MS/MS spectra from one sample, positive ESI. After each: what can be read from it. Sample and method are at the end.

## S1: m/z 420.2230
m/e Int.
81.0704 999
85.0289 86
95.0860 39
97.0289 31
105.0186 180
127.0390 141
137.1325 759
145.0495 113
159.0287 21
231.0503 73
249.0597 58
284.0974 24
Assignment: C19H34NO9+; most likely C19H30O9 as [M+NH4]+. No structure assigned. (p = 0.98). Eluted at 351 s.
Possible structures for C19H30O9 [M+NH4]+ (probability): C=CC(C)(CCC=C(C)C)OC1OC(COC(=O)CC(=O)O)C(O)C(O)C1O, p=44%; CC(C)=CCCC(C)=CCOC1OC(COC(=O)CC(=O)O)C(O)C(O)C1O, p=33%; other, p=23%
Peaks: 81.0704 C6H9+; 85.0289 C4H5O2+; 105.0186 C3H5O4+; 127.0390 C6H7O3+; 137.1325 C10H17+; 145.0495 C6H9O4+; 231.0503 C9H11O7+

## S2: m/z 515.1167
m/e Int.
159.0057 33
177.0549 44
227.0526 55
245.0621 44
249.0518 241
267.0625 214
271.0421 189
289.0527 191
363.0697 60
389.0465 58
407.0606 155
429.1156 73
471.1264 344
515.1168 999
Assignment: C23H24NaO12+; most likely C23H24O12 as [M+Na]+. No structure assigned. (p = 0.99). Eluted at 335 s.
Possible structures for C23H24O12 [M+Na]+ (probability): O=C(O)CC(=O)OCC1OC(Oc2cccc(O)c2C(=O)OCc2ccccc2)C(O)C(O)C1O (in silico), p=16%; other, p=84%
Peaks: 159.0057 C7H4NaO3+; 177.0549 C10H9O3+; 227.0526 C8H12NaO6+; 249.0518 C14H10NaO3+; 267.0625 C14H12NaO4+; 271.0421 C9H12NaO8+; 289.0527 C9H14NaO9+; 363.0697 C15H16NaO9+; 407.0606 C18H15O11+; 429.1156 C20H22NaO9+ (C3H2O3 lost); 471.1264 C22H24NaO10+ (CO2 lost); 515.1168 precursor

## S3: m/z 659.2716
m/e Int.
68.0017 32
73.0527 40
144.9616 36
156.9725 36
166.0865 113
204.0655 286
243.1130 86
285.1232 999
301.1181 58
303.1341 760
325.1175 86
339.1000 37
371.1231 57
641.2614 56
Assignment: C35H39N4O9+; most likely C35H38N4O9 as [M+H]+. No structure assigned. (p = 0.92). Eluted at 354 s.
Possible structures for C35H38N4O9 [M+H]+ (probability): COC(=O)C1C(=O)c2c([nH]c(Cc3[nH]c(C=O)c(C)c3CCO)c2C)C1c1[nH]c(C=C2NC(=O)C(C3CO3)=C2C)c(C)c1CCC(=O)O (in silico), p=20%; other, p=80%
Peaks: 166.0865 C9H12NO2+; 204.0655 C11H10NO3+; 243.1130 C14H15N2O2+; 285.1232 C16H17N2O3+; 301.1181 C16H17N2O4+; 303.1341 C16H19N2O4+; 371.1231 C19H19N2O6+; 641.2614 C35H37N4O8+ (H2O lost)

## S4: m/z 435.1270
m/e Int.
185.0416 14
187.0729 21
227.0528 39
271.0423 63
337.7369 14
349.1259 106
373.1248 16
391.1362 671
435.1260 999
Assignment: C19H24NaO10+; most likely C19H24O10 as [M+Na]+. No structure assigned. (p = 0.98). Eluted at 328 s.
Possible structures for C19H24O10 [M+Na]+ (probability): C=CCc1ccc(OC2OC(COC(=O)CC(=O)O)C(O)C(O)C2O)c(OC)c1, p=45%; other, p=55%
Peaks: 227.0528 C8H12NaO6+; 271.0423 C9H12NaO8+; 349.1259 C16H22NaO7+ (C3H2O3 lost); 391.1362 C18H24NaO8+ (CO2 lost); 435.1260 precursor

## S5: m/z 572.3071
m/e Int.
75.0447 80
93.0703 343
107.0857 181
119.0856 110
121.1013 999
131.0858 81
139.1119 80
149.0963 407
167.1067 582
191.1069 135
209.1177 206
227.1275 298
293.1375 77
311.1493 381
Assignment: C28H46NO11+; most likely C28H42O11 as [M+NH4]+. No structure assigned. (p = 0.99). Eluted at 334 s.
Peaks: 75.0447 C3H7O2+; 93.0703 C7H9+; 107.0857 C8H11+; 119.0856 C9H11+; 121.1013 C9H13+; 131.0858 C10H11+; 139.1119 C9H15O+; 149.0963 C10H13O+; 167.1067 C10H15O2+; 191.1069 C12H15O2+; 209.1177 C12H17O3+; 227.1275 C12H19O4+; 311.1493 C16H23O6+

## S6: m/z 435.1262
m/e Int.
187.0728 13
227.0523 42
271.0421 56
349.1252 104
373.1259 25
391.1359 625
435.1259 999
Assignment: C19H24NaO10+; most likely C19H24O10 as [M+Na]+. No structure assigned. (p = 0.98). Eluted at 329 s.
Possible structures for C19H24O10 [M+Na]+ (probability): C=CCc1ccc(OC2OC(COC(=O)CC(=O)O)C(O)C(O)C2O)c(OC)c1, p=45%; other, p=55%
Peaks: 227.0523 C8H12NaO6+; 271.0421 C9H12NaO8+; 349.1252 C16H22NaO7+ (C3H2O3 lost); 373.1259 C18H22NaO7+ (CH2O3 lost); 391.1359 C18H24NaO8+ (CO2 lost); 435.1259 precursor

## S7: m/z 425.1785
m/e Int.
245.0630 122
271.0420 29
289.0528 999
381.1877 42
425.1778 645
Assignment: C19H30NaO9+; most likely C19H30O9 as [M+Na]+. No structure assigned. (p = 0.99). Eluted at 350 s.
Possible structures for C19H30O9 [M+Na]+ (probability): C=CC(C)(CCC=C(C)C)OC1OC(COC(=O)CC(=O)O)C(O)C(O)C1O, p=30%; CC(C)=CCCC(C)=CCOC1OC(COC(=O)CC(=O)O)C(O)C(O)C1O, p=26%; other, p=44%
Peaks: 245.0630 C8H14NaO7+; 289.0528 C9H14NaO9+; 381.1877 C18H30NaO7+ (CO2 lost); 425.1778 precursor

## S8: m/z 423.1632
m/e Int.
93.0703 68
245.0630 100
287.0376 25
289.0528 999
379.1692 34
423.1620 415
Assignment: C19H28NaO9+; most likely C19H28O9 as [M+Na]+. No structure assigned. Class: Prenol lipids. (p = 0.97). Eluted at 343 s.
Peaks: 93.0703 C7H9+; 245.0630 C8H14NaO7+; 289.0528 C9H14NaO9+; 423.1620 precursor

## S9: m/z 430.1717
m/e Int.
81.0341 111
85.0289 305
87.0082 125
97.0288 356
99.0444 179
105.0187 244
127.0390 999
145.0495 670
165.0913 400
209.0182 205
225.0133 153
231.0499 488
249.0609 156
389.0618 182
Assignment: C19H28NO10+; most likely C19H24O10 as [M+NH4]+. No structure assigned. (p = 0.92). Eluted at 331 s.
Possible structures for C19H24O10 [M+NH4]+ (probability): C=CCc1ccc(OC2OC(COC(=O)CC(=O)O)C(O)C(O)C2O)c(OC)c1, p=26%; other, p=74%
Peaks: 81.0341 C5H5O+; 85.0289 C4H5O2+; 87.0082 C3H3O3+; 97.0288 C5H5O2+; 99.0444 C5H7O2+; 105.0187 C3H5O4+; 127.0390 C6H7O3+; 145.0495 C6H9O4+; 165.0913 C10H13O2+; 231.0499 C9H11O7+; 249.0609 C9H13O8+

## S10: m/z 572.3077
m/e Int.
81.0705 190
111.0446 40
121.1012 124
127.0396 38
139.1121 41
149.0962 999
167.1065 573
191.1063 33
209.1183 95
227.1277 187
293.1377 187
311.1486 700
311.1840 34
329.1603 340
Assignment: C28H46NO11+; most likely C28H42O11 as [M+NH4]+. No structure assigned. Class: Saccharolipids. (p = 0.99). Eluted at 314 s.
Possible structures for C28H42O11 [M+NH4]+ (probability): CC(C)(O)C1CC=C(C(=O)OCC2OC(OCCC=CCC3C(=O)CCC3CC(=O)O)C(O)C(O)C2O)CC1, p=44%; other, p=56%
Peaks: 81.0705 C6H9+; 121.1012 C9H13+; 139.1121 C9H15O+; 149.0962 C10H13O+; 167.1065 C10H15O2+; 209.1183 C12H17O3+; 227.1277 C12H19O4+; 311.1486 C16H23O6+; 329.1603 C16H25O7+

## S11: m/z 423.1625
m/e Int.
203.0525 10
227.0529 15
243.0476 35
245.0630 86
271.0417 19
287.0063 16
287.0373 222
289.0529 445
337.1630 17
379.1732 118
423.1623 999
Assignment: C19H28NaO9+; most likely C19H28O9 as [M+Na]+. No structure assigned. (p = 0.99). Eluted at 354 s.
Peaks: 243.0476 C8H12NaO7+; 245.0630 C8H14NaO7+; 287.0373 C9H12NaO9+; 289.0529 C9H14NaO9+; 379.1732 C18H28NaO7+ (CO2 lost); 423.1623 precursor

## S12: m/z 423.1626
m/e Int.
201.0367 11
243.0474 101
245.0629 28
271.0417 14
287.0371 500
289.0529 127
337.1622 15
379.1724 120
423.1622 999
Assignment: C19H28NaO9+; most likely C19H28O9 as [M+Na]+. No structure assigned. (p = 0.99). Eluted at 353 s.
Peaks: 243.0474 C8H12NaO7+; 245.0629 C8H14NaO7+; 287.0371 C9H12NaO9+; 289.0529 C9H14NaO9+; 379.1724 C18H28NaO7+ (CO2 lost); 423.1622 precursor

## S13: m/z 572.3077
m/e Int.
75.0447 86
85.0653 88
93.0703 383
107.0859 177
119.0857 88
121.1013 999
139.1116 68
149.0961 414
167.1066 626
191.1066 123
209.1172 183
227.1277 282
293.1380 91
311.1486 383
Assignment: C28H46NO11+; most likely C28H42O11 as [M+NH4]+. No structure assigned. (p = 0.99). Eluted at 333 s.
Peaks: 75.0447 C3H7O2+; 85.0653 C5H9O+; 93.0703 C7H9+; 107.0859 C8H11+; 119.0857 C9H11+; 121.1013 C9H13+; 139.1116 C9H15O+; 149.0961 C10H13O+; 167.1066 C10H15O2+; 191.1066 C12H15O2+; 209.1172 C12H17O3+; 227.1277 C12H19O4+; 293.1380 C16H21O5+; 311.1486 C16H23O6+

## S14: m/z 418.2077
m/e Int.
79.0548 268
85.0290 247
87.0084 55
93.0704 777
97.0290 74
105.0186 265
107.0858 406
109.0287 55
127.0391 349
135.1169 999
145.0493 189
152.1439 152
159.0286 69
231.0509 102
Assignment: C19H32NO9+; most likely C19H28O9 as [M+NH4]+. No structure assigned. Class: Prenol lipids. (p = 0.97). Eluted at 345 s.
Peaks: 79.0548 C6H7+; 85.0290 C4H5O2+; 87.0084 C3H3O3+; 93.0704 C7H9+; 97.0290 C5H5O2+; 105.0186 C3H5O4+; 107.0858 C8H11+; 109.0287 C6H5O2+; 127.0391 C6H7O3+; 135.1169 C10H15+; 145.0493 C6H9O4+; 152.1439 C10H18N+; 159.0286 C6H7O5+; 231.0509 C9H11O7+

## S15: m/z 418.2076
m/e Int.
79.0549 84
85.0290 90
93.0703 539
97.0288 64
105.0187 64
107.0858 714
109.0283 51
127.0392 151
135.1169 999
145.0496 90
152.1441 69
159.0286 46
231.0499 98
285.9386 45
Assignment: C19H32NO9+; most likely C19H28O9 as [M+NH4]+. No structure assigned. Class: Prenol lipids. (p = 0.98). Eluted at 355 s.
Peaks: 79.0549 C6H7+; 85.0290 C4H5O2+; 93.0703 C7H9+; 97.0288 C5H5O2+; 105.0187 C3H5O4+; 107.0858 C8H11+; 109.0283 C6H5O2+; 127.0392 C6H7O3+; 135.1169 C10H15+; 145.0496 C6H9O4+; 152.1441 C10H18N+; 159.0286 C6H7O5+; 231.0499 C9H11O7+

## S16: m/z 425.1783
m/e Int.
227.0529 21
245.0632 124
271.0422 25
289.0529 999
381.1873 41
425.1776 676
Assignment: C19H30NaO9+; most likely C19H30O9 as [M+Na]+. No structure assigned. (p = 0.99). Eluted at 351 s.
Possible structures for C19H30O9 [M+Na]+ (probability): C=CC(C)(CCC=C(C)C)OC1OC(COC(=O)CC(=O)O)C(O)C(O)C1O, p=30%; CC(C)=CCCC(C)=CCOC1OC(COC(=O)CC(=O)O)C(O)C(O)C1O, p=26%; other, p=44%
Peaks: 245.0632 C8H14NaO7+; 289.0529 C9H14NaO9+; 425.1776 precursor

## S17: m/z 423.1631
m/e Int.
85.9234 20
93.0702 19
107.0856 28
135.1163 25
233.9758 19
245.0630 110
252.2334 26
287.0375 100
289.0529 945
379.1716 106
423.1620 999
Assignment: C19H28NaO9+; most likely C19H28O9 as [M+Na]+. No structure assigned. (p = 0.96). Eluted at 346 s.
Peaks: 245.0630 C8H14NaO7+; 287.0375 C9H12NaO9+; 289.0529 C9H14NaO9+; 423.1620 precursor

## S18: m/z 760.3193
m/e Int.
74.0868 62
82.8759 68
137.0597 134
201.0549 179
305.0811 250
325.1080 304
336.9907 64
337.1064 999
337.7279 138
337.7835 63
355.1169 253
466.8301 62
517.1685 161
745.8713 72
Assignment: No confident match or formula. Eluted at 340 s.

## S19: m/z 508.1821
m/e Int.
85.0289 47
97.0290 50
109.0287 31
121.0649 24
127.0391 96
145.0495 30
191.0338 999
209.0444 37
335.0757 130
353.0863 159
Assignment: C24H30NO11+; most likely C24H26O11 as [M+NH4]+. No structure assigned. (p = 0.97). Eluted at 317 s.
Peaks: 85.0289 C4H5O2+; 97.0290 C5H5O2+; 127.0391 C6H7O3+; 191.0338 C10H7O4+; 335.0757 C16H15O8+; 353.0863 C16H17O9+

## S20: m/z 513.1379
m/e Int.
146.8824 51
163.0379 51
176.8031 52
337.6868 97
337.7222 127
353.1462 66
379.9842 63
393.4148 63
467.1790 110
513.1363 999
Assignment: Unassigned. Eluted at 318 s.

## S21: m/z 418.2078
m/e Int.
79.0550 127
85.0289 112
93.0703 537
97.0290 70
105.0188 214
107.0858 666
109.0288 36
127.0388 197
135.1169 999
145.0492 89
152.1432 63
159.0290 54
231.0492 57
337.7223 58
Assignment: C19H32NO9+; most likely C19H28O9 as [M+NH4]+. No structure assigned. Class: Prenol lipids. (p = 0.98). Eluted at 344 s.
Peaks: 79.0550 C6H7+; 85.0289 C4H5O2+; 93.0703 C7H9+; 97.0290 C5H5O2+; 105.0188 C3H5O4+; 107.0858 C8H11+; 127.0388 C6H7O3+; 135.1169 C10H15+; 145.0492 C6H9O4+; 152.1432 C10H18N+; 159.0290 C6H7O5+

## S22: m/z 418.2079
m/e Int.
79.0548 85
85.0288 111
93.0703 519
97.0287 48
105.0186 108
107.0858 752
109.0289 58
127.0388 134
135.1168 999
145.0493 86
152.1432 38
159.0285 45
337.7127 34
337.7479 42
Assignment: C19H32NO9+; most likely C19H28O9 as [M+NH4]+. No structure assigned. Class: Prenol lipids. (p = 0.98). Eluted at 343 s.
Peaks: 79.0548 C6H7+; 85.0288 C4H5O2+; 93.0703 C7H9+; 97.0287 C5H5O2+; 105.0186 C3H5O4+; 107.0858 C8H11+; 109.0289 C6H5O2+; 127.0388 C6H7O3+; 135.1168 C10H15+; 145.0493 C6H9O4+; 159.0285 C6H7O5+

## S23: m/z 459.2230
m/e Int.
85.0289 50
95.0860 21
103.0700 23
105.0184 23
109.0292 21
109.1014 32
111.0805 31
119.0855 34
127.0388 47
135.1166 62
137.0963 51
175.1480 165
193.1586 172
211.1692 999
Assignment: The ion is C22H35O10+. Class: Fatty Acyls. (p = 1.00). Eluted at 315 s.
Peaks: 85.0289 C4H5O2+; 127.0388 C6H7O3+; 135.1166 C10H15+; 137.0963 C9H13O+; 175.1480 C13H19+; 193.1586 C13H21O+; 211.1692 C13H23O2+

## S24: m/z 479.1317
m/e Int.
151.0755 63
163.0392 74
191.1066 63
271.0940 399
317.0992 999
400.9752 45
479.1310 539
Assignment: C24H24NaO9+; most likely C24H24O9 as [M+Na]+. No structure assigned. (p = 0.97). Eluted at 346 s.
Peaks: 151.0755 C9H11O2+; 163.0392 C9H7O3+; 191.1066 C12H15O2+; 271.0940 C14H16NaO4+; 317.0992 C15H18NaO6+; 479.1310 precursor

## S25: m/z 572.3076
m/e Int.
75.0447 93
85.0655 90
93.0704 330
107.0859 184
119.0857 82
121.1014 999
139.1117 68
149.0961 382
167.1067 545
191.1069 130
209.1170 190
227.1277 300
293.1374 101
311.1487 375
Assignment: C28H46NO11+; most likely C28H42O11 as [M+NH4]+. No structure assigned. (p = 0.99). Eluted at 332 s.
Peaks: 75.0447 C3H7O2+; 85.0655 C5H9O+; 93.0704 C7H9+; 107.0859 C8H11+; 119.0857 C9H11+; 121.1014 C9H13+; 139.1117 C9H15O+; 149.0961 C10H13O+; 167.1067 C10H15O2+; 191.1069 C12H15O2+; 209.1170 C12H17O3+; 227.1277 C12H19O4+; 311.1487 C16H23O6+

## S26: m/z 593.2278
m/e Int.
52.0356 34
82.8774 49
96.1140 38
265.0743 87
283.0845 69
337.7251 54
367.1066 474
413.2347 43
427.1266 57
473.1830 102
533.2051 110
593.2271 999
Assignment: No confident match or formula. Eluted at 333 s.

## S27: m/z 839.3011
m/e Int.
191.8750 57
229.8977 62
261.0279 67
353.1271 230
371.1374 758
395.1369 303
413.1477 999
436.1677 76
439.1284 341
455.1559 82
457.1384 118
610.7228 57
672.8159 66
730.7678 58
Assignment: Unknown. Eluted at 353 s.

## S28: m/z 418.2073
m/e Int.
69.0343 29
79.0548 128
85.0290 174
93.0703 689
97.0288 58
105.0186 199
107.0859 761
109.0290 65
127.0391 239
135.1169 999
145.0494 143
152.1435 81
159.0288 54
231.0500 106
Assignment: C19H32NO9+; most likely C19H28O9 as [M+NH4]+. No structure assigned. Class: Prenol lipids. (p = 0.99). Eluted at 354 s.
Peaks: 79.0548 C6H7+; 85.0290 C4H5O2+; 93.0703 C7H9+; 97.0288 C5H5O2+; 105.0186 C3H5O4+; 107.0859 C8H11+; 109.0290 C6H5O2+; 127.0391 C6H7O3+; 135.1169 C10H15+; 145.0494 C6H9O4+; 152.1435 C10H18N+; 159.0288 C6H7O5+; 231.0500 C9H11O7+

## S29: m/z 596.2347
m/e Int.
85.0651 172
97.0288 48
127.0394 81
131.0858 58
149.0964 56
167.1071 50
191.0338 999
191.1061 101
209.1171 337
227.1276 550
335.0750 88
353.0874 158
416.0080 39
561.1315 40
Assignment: C28H38NO13+; most likely C28H34O13 as [M+NH4]+. No structure assigned. Class: Fatty Acyls. (p = 0.99). Eluted at 324 s.
Peaks: 85.0651 C5H9O+; 97.0288 C5H5O2+; 127.0394 C6H7O3+; 131.0858 C10H11+; 149.0964 C10H13O+; 167.1071 C10H15O2+; 191.0338 C10H7O4+; 191.1061 C12H15O2+; 209.1171 C12H17O3+; 227.1276 C12H19O4+; 353.0874 C16H17O9+

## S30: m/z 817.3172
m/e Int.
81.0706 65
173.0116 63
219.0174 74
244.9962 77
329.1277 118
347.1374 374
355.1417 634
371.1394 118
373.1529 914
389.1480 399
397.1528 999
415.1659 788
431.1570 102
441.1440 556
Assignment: No confident match or formula. Eluted at 351 s.

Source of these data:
Study organism: Viridiplantae
Mass spectrometer: Orbitrap Fusion
Material: leaf
Setting: botanical garden, adult live plants
Project: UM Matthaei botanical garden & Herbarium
